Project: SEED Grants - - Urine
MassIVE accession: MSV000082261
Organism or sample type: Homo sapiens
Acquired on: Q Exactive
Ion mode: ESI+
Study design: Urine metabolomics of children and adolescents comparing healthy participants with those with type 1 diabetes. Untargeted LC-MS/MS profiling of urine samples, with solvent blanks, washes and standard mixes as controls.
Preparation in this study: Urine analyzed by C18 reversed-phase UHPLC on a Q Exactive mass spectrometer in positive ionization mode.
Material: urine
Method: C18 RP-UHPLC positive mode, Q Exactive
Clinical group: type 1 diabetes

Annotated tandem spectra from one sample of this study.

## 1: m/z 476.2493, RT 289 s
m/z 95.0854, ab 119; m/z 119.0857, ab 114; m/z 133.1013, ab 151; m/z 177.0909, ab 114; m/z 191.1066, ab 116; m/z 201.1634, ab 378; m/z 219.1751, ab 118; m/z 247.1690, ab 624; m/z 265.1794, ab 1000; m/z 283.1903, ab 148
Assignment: C22H38NO10+; most likely C22H34O10 as [M+NH4]+. No structure assigned. (p = 0.97).
Peaks:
283.1903: C16H27O4+
265.1794: C16H25O3+
247.1690: C16H23O2+
219.1751: C15H23O+
201.1634: C15H21+
191.1066: C12H15O2+
177.0909: C11H13O2+
133.1013: C10H13+
119.0857: C9H11+
95.0854: C7H11+

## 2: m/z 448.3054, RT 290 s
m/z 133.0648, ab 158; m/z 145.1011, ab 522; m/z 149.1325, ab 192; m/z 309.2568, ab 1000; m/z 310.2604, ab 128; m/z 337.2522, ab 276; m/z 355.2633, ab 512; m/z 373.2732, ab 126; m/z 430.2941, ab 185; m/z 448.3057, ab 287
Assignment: The ion is C26H42NO5+. Class: Steroids and steroid derivatives. (p = 1.00).
Peaks:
448.3057: C26H42NO5+ (precursor)
430.2941: C26H40NO4+
373.2732: C24H37O3+
355.2633: C24H35O2+
337.2522: C24H33O+
309.2568: C23H33+
149.1325: C11H17+
145.1011: C11H13+
133.0648: C9H9O+

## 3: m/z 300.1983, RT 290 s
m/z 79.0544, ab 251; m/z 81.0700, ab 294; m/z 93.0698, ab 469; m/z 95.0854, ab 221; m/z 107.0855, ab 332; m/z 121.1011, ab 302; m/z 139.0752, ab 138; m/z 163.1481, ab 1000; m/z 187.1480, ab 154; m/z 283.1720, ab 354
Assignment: The ion is C16H30NO2S+. (p = 0.93).
Peaks:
283.1720: C16H27O2S+
187.1480: C14H19+
163.1481: C12H19+
139.0752: C8H11O2+
121.1011: C9H13+
107.0855: C8H11+
95.0854: C7H11+
93.0698: C7H9+
81.0700: C6H9+
79.0544: C6H7+

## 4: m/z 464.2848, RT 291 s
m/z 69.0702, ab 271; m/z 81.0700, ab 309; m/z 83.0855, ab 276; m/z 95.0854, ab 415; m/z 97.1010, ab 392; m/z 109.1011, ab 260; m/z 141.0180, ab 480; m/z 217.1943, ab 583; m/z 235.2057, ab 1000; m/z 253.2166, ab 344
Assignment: C22H42NO9+; most likely C22H38O9 as [M+NH4]+. No structure assigned. (p = 0.91).
Peaks:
253.2166: C16H29O2+
235.2057: C16H27O+
217.1943: C16H25+
141.0180: C6H5O4+
109.1011: C8H13+
97.1010: C7H13+
95.0854: C7H11+
83.0855: C6H11+
81.0700: C6H9+
69.0702: C5H9+

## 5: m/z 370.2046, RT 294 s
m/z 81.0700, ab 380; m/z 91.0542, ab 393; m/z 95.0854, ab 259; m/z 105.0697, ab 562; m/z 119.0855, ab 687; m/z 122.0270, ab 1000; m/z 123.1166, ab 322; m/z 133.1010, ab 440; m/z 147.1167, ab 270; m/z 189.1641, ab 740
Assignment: C19H32NO4S+; most likely C19H31NO4S as [M+H]+. No structure assigned. (p = 0.92).
Peaks:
189.1641: C14H21+
147.1167: C11H15+
133.1010: C10H13+
123.1166: C9H15+
122.0270: C3H8NO2S+
119.0855: C9H11+
105.0697: C8H9+
95.0854: C7H11+
91.0542: C7H7+
81.0700: C6H9+
Possible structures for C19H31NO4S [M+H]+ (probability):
CCCCCCCC=CC=CC=CC(CC(=O)O)SCC(N)C(=O)O (in silico): 14%
none of these: 86%

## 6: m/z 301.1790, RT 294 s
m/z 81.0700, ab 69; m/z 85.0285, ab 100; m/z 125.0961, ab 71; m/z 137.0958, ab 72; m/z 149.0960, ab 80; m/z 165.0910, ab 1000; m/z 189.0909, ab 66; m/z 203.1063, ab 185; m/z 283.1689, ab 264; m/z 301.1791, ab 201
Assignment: The ion is C19H25O3+. (p = 0.96).
Peaks:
301.1791: C19H25O3+ (precursor)
283.1689: C19H23O2+
203.1063: C13H15O2+
189.0909: C12H13O2+
165.0910: C10H13O2+
149.0960: C10H13O+
137.0958: C9H13O+
125.0961: C8H13O+
85.0285: C4H5O2+
81.0700: C6H9+

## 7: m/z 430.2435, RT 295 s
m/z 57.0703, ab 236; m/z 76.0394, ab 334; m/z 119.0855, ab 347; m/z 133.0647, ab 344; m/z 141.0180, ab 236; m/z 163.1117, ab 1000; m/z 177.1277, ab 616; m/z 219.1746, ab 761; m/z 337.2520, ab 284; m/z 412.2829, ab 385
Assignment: The ion is C21H36NO8+. (p = 0.96).
Peaks:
219.1746: C15H23O+
177.1277: C12H17O+
163.1117: C11H15O+
141.0180: C6H5O4+
133.0647: C9H9O+
119.0855: C9H11+
57.0703: C4H9+

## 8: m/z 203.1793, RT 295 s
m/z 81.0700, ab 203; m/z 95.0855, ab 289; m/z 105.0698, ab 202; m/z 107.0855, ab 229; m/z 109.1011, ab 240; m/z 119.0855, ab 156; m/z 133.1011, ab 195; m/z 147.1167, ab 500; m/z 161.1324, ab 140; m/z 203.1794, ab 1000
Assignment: The ion is C15H23+. (p = 1.00).
Peaks:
203.1794: C15H23+ (precursor)
161.1324: C12H17+
147.1167: C11H15+
133.1011: C10H13+
119.0855: C9H11+
109.1011: C8H13+
107.0855: C8H11+
105.0698: C8H9+
95.0855: C7H11+
81.0700: C6H9+

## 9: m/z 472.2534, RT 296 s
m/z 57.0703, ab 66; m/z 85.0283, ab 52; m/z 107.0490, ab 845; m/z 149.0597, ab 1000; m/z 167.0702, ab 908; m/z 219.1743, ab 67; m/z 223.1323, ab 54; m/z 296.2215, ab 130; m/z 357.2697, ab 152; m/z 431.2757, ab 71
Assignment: C23H38NO9+; most likely C23H34O9 as [M+NH4]+. No structure assigned. (p = 0.91).
Peaks:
296.2215: C17H30NO3+
223.1323: C13H19O3+
219.1743: C15H23O+
167.0702: C9H11O3+
149.0597: C9H9O2+
107.0490: C7H7O+
85.0283: C4H5O2+
57.0703: C4H9+
Possible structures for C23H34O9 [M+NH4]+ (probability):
CC(C)(C)c1cc(CCC(=O)OC2OC(C(=O)O)C(O)C(O)C2O)cc(C(C)(C)C)c1O (in silico): 19%
none of these: 81%

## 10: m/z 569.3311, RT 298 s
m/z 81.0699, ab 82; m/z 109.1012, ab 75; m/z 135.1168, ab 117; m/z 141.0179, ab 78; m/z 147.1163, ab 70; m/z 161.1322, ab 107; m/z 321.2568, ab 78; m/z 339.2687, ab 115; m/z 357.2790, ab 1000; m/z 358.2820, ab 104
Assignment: [M+H]+, C30H48O10, CC(CCC(=O)O)C1CCC2C3C(O)CC4CC(OC5OC(C(=O)O)C(O)C(O)C5O)CCC4(C)C3CCC12C, 23-carboxy-7-hydroxy-24-norcholan-3-yl b-D-glucopyranosiduronic acid [level 2] Ambiguous: CC(CCC(=O)O)C1CCC2C3CCC4CC(OC5OC(C(=O)O)C(O)C(O)C5O)CCC4(C)C3CC(O)C12C fits too. Compound class: Lipids and lipid-like molecules > Steroids and steroid derivatives.
Peaks:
357.2790: C24H37O2+
339.2687: C24H35O+
161.1322: C12H17+
147.1163: C11H15+
141.0179: C6H5O4+
135.1168: C10H15+
109.1012: C8H13+

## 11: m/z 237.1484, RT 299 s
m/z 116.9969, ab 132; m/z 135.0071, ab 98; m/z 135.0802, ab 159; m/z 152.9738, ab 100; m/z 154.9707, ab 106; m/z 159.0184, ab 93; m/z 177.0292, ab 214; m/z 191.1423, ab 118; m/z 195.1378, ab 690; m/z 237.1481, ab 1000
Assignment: The ion is C14H21O3+. (p = 0.99).
Peaks:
237.1481: C14H21O3+ (precursor)
195.1378: C12H19O2+
191.1423: C13H19O+
135.0802: C9H11O+

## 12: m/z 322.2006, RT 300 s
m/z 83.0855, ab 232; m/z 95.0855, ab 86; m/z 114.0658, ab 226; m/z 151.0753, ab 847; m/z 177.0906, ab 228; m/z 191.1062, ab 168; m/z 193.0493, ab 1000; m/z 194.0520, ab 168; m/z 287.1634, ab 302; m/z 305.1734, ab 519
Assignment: C18H28NO4+; most likely C18H24O4 as [M+NH4]+. No structure assigned. (p = 0.92).
Peaks:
305.1734: C18H25O4+
287.1634: C18H23O3+
193.0493: C10H9O4+
191.1062: C12H15O2+
177.0906: C11H13O2+
151.0753: C9H11O2+
95.0855: C7H11+
83.0855: C6H11+
Possible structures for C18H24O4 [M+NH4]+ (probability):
CC(=CCCC1(C)CCc2cc(O)c(C)c(C)c2O1)C(=O)O (in silico): 15%
none of these: 85%

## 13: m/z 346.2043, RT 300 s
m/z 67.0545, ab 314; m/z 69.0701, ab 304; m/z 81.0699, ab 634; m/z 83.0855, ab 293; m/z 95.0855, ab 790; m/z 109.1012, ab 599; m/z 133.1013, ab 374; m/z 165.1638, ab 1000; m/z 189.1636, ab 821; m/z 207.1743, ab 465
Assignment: The ion is C17H32NO4S+. (p = 0.97).
Peaks:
207.1743: C14H23O+
189.1636: C14H21+
165.1638: C12H21+
133.1013: C10H13+
109.1012: C8H13+
95.0855: C7H11+
83.0855: C6H11+
81.0699: C6H9+
69.0701: C5H9+
67.0545: C5H7+

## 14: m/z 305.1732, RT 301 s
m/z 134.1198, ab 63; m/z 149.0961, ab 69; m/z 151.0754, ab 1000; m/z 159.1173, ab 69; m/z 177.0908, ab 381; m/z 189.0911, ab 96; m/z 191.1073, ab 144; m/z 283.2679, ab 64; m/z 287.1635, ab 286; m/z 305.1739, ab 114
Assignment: Tentative composition C18H25O4+. (p = 0.78).
Peaks:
305.1739: C18H25O4+ (precursor)
287.1635: C18H23O3+
191.1073: C12H15O2+
189.0911: C12H13O2+
177.0908: C11H13O2+
159.1173: C12H15+
151.0754: C9H11O2+
149.0961: C10H13O+

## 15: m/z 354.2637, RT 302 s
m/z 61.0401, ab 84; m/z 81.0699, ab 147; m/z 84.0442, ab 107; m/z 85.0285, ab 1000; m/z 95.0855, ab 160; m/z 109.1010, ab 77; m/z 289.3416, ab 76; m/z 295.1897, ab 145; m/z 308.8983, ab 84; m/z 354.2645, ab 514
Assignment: The ion is C20H36NO4+. Class: Fatty Acyls. (p = 1.00).
Peaks:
354.2645: C20H36NO4+ (precursor)
295.1897: C17H27O4+
109.1010: C8H13+
95.0855: C7H11+
85.0285: C4H5O2+
84.0442: C4H6NO+
81.0699: C6H9+

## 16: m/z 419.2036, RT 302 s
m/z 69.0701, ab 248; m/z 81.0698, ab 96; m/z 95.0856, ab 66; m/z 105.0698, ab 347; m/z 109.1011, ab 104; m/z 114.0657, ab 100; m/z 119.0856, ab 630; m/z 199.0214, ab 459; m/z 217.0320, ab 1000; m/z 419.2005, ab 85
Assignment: C21H32NaO7+; most likely C21H32O7 as [M+Na]+. No structure assigned. (p = 0.94).
Peaks:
419.2005: C21H32NaO7+ (precursor)
217.0320: C6H10NaO7+
199.0214: C6H8NaO6+
119.0856: C9H11+
109.1011: C8H13+
105.0698: C8H9+
95.0856: C7H11+
81.0698: C6H9+
69.0701: C5H9+

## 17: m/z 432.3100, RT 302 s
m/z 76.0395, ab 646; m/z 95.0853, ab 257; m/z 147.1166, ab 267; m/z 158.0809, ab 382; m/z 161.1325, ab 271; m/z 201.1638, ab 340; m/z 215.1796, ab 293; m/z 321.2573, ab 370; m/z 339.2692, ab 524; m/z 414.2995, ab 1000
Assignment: Glycoursodeoxycholic acid, C26H43NO5, [M+H-H2O]+, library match (level 2). SMILES CC(CCC(=O)NCC(=O)O)C1CCC2C3C(O)CC4CC(O)CCC4(C)C3CCC12C. Belongs to Lipids and lipid-like molecules > Steroids and steroid derivatives.
Peaks:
414.2995: C26H40NO3+
339.2692: C24H35O+
321.2573: C24H33+
215.1796: C16H23+
201.1638: C15H21+
161.1325: C12H17+
158.0809: C7H12NO3+ (*C(C)CCC(=O)NCC(=O)O)
147.1166: C11H15+
95.0853: C7H11+
76.0395: C2H6NO2+

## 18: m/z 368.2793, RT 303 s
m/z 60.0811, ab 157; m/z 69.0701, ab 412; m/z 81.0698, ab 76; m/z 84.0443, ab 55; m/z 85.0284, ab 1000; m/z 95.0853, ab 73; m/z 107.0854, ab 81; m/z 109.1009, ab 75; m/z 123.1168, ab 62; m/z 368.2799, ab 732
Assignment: The ion is C21H38NO4+. (p = 1.00).
Peaks:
368.2799: C21H38NO4+ (precursor)
123.1168: C9H15+
109.1009: C8H13+
107.0854: C8H11+
95.0853: C7H11+
85.0284: C4H5O2+
84.0443: C4H6NO+
81.0698: C6H9+
69.0701: C5H9+
60.0811: C3H10N+

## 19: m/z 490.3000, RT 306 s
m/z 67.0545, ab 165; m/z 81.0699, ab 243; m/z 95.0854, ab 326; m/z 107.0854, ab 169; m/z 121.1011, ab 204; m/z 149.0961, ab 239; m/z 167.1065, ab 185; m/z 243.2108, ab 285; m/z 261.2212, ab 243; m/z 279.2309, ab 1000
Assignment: C24H44NO9+; most likely C24H40O9 as [M+NH4]+. No structure assigned. Class: Fatty Acyls. (p = 0.97).
Peaks:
279.2309: C18H31O2+
261.2212: C18H29O+
243.2108: C18H27+
167.1065: C10H15O2+
149.0961: C10H13O+
121.1011: C9H13+
107.0854: C8H11+
95.0854: C7H11+
81.0699: C6H9+
67.0545: C5H7+

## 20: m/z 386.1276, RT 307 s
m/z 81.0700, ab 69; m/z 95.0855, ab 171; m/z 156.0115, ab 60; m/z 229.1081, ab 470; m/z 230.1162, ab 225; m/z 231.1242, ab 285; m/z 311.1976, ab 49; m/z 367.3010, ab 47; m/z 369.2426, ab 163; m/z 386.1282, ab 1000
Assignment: C18H20N5O3S+; most likely C18H19N5O3S as [M+H]+. No structure assigned. (p = 0.93).
Peaks:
386.1282: C18H20N5O3S+ (precursor)
231.1242: C12H15N4O+
230.1162: C12H14N4O+•
229.1081: C12H13N4O+
156.0115: C6H6NO2S+
95.0855: C7H11+
81.0700: C6H9+
Possible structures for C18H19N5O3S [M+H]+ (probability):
Nc1ccc(S(=O)(=O)Nc2nc3ccccc3nc2N2CCOCC2)cc1: 16%
none of these: 84%

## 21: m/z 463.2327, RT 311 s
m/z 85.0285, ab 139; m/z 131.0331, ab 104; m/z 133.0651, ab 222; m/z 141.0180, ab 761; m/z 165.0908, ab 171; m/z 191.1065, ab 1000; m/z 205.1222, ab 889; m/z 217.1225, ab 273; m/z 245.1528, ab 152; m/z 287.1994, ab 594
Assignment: The ion is C25H35O8+. (p = 0.98).
Peaks:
287.1994: C19H27O2+
245.1528: C16H21O2+
217.1225: C14H17O2+
205.1222: C13H17O2+
191.1065: C12H15O2+
165.0908: C10H13O2+
141.0180: C6H5O4+
133.0651: C9H9O+
131.0331: C5H7O4+
85.0285: C4H5O2+

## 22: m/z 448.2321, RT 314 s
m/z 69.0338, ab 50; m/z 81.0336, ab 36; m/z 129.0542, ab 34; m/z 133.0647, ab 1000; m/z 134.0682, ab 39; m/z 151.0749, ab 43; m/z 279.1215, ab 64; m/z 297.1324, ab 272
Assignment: C24H34NO7+; most likely C24H30O7 as [M+NH4]+. No structure assigned. Class: Benzene and substituted derivatives. (p = 0.91).
Peaks:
297.1324: C15H21O6+
279.1215: C15H19O5+
151.0749: C9H11O2+
133.0647: C9H9O+
69.0338: C4H5O+

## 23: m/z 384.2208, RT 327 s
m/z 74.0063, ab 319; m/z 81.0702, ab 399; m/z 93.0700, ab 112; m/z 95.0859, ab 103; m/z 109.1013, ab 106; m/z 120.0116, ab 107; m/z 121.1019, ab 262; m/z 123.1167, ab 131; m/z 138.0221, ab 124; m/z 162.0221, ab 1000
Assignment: C20H34NO4S+; most likely C20H33NO4S as [M+H]+. No structure assigned. (p = 0.94).
Peaks:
162.0221: C5H8NO3S+
138.0221: C3H8NO3S+
123.1167: C9H15+
121.1019: C9H13+
120.0116: C3H6NO2S+
109.1013: C8H13+
95.0859: C7H11+
93.0700: C7H9+
81.0702: C6H9+
74.0063: C2H4NS+

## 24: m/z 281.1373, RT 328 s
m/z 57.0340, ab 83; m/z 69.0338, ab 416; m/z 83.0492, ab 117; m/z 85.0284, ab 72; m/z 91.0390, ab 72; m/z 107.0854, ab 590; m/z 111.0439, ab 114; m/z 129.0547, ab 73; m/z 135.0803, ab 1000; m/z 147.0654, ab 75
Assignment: The ion is C15H21O5+. (p = 1.00).
Peaks:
147.0654: C6H11O4+
135.0803: C9H11O+
129.0547: C6H9O3+
111.0439: C6H7O2+
107.0854: C8H11+
91.0390: C3H7O3+
85.0284: C4H5O2+
83.0492: C5H7O+
69.0338: C4H5O+
57.0340: C3H5O+
Possible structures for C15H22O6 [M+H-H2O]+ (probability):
Cc1ccc(C2OC(CO)C(O)C(C(O)CO)O2)cc1C: 27%
Cc1ccc(C2OCC(O)C(C(O)C(O)CO)O2)cc1C: 9%
Cc1ccc(C2OCC(O)C(C(O)C(O)CO)O2)c(C)c1: 7%
none of these: 57%

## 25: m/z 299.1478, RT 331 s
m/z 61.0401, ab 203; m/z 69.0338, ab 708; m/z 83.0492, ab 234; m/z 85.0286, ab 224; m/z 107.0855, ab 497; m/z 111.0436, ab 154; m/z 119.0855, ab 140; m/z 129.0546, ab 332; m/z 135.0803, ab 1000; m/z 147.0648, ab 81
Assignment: C15H23O6+; most likely C15H22O6 as [M+H]+. No structure assigned. (p = 0.97).
Peaks:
147.0648: C6H11O4+
135.0803: C9H11O+
129.0546: C6H9O3+
119.0855: C9H11+
111.0436: C6H7O2+
107.0855: C8H11+
85.0286: C4H5O2+
83.0492: C5H7O+
69.0338: C4H5O+
Possible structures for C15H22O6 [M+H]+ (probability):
Cc1ccc(C2OCC(O)C(C(O)C(O)CO)O2)cc1C: 14%
Cc1ccc(C2OC(CO)C(O)C(C(O)CO)O2)cc1C: 11%
Cc1ccc(C2OCC(O)C(C(O)C(O)CO)O2)c(C)c1: 5%
none of these: 70%

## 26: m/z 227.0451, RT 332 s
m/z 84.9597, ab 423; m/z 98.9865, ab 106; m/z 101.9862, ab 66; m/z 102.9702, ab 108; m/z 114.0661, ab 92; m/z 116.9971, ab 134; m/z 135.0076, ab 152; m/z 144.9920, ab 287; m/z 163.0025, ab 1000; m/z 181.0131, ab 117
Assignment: No confident match or formula.

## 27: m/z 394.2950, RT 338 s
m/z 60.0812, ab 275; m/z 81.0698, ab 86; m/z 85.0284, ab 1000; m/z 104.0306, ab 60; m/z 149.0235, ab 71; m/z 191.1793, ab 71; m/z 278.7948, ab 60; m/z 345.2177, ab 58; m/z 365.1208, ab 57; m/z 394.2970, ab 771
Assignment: The ion is C23H40NO4+. Class: Fatty Acyls. (p = 1.00).
Peaks:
394.2970: C23H40NO4+ (precursor)
191.1793: C14H23+
149.0235: C8H5O3+
85.0284: C4H5O2+
81.0698: C6H9+
60.0812: C3H10N+

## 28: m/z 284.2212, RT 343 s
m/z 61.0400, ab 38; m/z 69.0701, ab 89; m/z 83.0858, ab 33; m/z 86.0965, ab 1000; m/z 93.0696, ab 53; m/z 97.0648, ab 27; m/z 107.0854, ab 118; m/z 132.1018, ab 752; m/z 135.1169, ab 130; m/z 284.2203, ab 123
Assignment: C16H30NO3+; most likely C16H29NO3 as [M+H]+. No structure assigned. Class: Carboxylic acids and derivatives. (p = 0.73).
Peaks:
284.2203: C16H30NO3+ (precursor)
135.1169: C10H15+
132.1018: C6H14NO2+
107.0854: C8H11+
93.0696: C7H9+
86.0965: C5H12N+
69.0701: C5H9+

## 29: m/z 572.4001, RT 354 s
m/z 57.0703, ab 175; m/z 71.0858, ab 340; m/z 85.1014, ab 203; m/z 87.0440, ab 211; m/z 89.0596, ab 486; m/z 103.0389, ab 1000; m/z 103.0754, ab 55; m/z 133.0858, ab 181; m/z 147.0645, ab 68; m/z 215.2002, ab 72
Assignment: C27H58NO11+; most likely C27H54O11 as [M+NH4]+. No structure assigned. (p = 0.99).
Peaks:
215.2002: C13H27O2+
147.0645: C6H11O4+
133.0858: C6H13O3+
103.0754: C5H11O2+
103.0389: C4H7O3+
89.0596: C4H9O2+
87.0440: C4H7O2+
85.1014: C6H13+
71.0858: C5H11+
57.0703: C4H9+
Possible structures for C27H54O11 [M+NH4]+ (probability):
CCCCCCCCCOCCOCCOCCOCCOCCOCCOCCOCCOCC(=O)O (in silico): 21%
none of these: 79%

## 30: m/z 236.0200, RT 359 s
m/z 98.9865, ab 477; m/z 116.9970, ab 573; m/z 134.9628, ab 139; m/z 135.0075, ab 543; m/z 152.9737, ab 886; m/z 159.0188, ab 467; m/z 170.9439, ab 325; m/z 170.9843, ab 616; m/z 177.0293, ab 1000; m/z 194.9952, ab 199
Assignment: Unassigned.

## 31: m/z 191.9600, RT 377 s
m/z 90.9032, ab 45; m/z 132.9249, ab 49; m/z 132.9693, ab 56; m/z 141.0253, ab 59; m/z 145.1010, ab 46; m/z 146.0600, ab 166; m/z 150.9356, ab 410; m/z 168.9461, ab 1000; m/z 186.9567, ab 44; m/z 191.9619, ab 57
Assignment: Not annotated.

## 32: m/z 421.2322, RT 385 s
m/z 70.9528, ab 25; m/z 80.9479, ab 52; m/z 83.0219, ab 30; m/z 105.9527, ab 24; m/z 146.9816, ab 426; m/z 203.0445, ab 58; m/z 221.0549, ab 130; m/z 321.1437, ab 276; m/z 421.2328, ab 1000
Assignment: C18H39NaO7P+; most likely C18H39O7P as [M+Na]+. No structure assigned. Class: Organic phosphoric acids and derivatives. (p = 0.99).
Peaks:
421.2328: C18H39NaO7P+ (precursor)
321.1437: C12H27NaO6P+
221.0549: C6H15NaO5P+
203.0445: C6H13NaO4P+
146.9816: C2H5NaO4P+
Possible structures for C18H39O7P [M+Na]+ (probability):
Tri(butoxyethyl)phosphate, CCCCOCCOP(=O)(OCCOCCCC)OCCOCCCC: 17%
none of these: 83%

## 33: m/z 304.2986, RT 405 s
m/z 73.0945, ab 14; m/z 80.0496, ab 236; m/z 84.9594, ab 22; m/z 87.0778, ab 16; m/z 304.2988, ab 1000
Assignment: The ion is C21H38N+. Class: Pyridines and derivatives. (p = 0.92).
Peaks:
304.2988: C21H38N+ (precursor)
80.0496: C5H6N+

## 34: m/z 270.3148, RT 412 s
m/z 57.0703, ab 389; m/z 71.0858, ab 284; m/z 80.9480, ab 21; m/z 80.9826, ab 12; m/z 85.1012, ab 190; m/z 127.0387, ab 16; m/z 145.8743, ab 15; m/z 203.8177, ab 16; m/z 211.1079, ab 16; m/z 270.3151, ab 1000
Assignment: The ion is C18H40N+. Class: Organonitrogen compounds. (p = 1.00).
Peaks:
270.3151: C18H40N+ (precursor)
85.1012: C6H13+
71.0858: C5H11+
57.0703: C4H9+

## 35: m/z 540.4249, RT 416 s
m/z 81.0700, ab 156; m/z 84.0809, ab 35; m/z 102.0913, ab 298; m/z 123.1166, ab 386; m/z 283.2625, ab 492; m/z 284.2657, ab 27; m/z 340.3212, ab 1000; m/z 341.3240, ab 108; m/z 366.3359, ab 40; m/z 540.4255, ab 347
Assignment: The ion is C31H58NO6+. Class: Fatty Acyls. (p = 0.99).
Peaks:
540.4255: C31H58NO6+ (precursor)
366.3359: C23H44NO2+
340.3212: C21H42NO2+
283.2625: C18H35O2+
123.1166: C9H15+
102.0913: C5H12NO+
81.0700: C6H9+

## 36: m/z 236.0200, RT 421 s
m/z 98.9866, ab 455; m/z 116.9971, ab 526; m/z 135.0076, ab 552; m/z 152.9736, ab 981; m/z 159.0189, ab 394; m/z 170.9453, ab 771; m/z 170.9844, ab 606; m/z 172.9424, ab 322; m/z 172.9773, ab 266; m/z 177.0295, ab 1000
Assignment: Unassigned.

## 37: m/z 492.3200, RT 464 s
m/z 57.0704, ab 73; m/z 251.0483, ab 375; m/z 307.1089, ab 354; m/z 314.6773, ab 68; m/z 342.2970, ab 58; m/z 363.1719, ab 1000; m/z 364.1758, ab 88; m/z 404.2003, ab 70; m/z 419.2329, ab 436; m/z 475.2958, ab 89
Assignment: Unassigned.

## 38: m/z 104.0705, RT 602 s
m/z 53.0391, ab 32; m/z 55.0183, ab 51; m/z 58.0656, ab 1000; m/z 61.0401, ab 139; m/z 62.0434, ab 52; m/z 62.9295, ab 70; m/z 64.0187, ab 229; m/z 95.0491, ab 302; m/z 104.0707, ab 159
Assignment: C4H10NO2+; most likely C4H9NO2 as [M+H]+. No structure assigned. Class: Carboxylic acids and derivatives. (p = 0.99).
Peaks:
104.0707: C4H10NO2+ (precursor)
58.0656: C3H8N+
55.0183: C3H3O+
Possible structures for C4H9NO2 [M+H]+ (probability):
2-aminobutyric acid, CCC(N)C(=O)O: 21%
Dimethylglycine, CN(C)CC(=O)O: 8%
none of these: 71%
